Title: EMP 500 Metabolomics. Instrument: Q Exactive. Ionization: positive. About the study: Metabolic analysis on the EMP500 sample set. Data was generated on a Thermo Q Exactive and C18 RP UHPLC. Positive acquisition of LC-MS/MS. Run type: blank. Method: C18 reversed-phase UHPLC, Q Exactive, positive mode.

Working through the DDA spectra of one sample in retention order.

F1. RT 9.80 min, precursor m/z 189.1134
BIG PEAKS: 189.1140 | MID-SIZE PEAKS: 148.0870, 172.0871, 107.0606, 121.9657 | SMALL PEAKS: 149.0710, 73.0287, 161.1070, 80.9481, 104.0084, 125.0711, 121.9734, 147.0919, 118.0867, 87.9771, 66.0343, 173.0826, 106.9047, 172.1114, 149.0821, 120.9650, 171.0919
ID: Composition C10H13N4+; not identified further. Possibly formed in the source. (p = 0.95)

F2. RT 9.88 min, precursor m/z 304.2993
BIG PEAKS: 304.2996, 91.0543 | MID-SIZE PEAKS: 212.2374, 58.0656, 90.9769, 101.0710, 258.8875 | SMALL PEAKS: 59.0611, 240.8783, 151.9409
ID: [M]+ of C21H38N: Benzododecinium, CCCCCCCCCCCC[N+](C)(C)Cc1ccccc1, or an isomer much like it. Likely class: Benzene and substituted derivatives. (p = 0.96).
Possible structures for C21H38N [M]+ (probability): Benzododecinium, CCCCCCCCCCCC[N+](C)(C)Cc1ccccc1 (48%); not listed (52%)

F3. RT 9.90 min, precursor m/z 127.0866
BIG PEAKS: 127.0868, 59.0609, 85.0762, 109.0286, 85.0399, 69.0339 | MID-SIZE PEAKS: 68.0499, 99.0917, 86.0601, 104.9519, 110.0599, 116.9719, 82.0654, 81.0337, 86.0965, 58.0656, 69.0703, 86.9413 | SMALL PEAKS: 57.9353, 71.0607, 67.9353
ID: Likely formula C6H10N2O ([M+H]+, ion C6H11N2O+). (p = 0.91).
Possible structures for C6H10N2O [M+H]+ (probability): 2,4-dimethyl-4,5-dihydro-1H-pyrimidin-6-one, CC1=NC(C)CC(=O)N1 (27%); 2-methyl-1,4,5,6-tetrahydro-1,3-diazepin-7-one, CC1=NCCCC(=O)N1 (6%); not listed (67%)
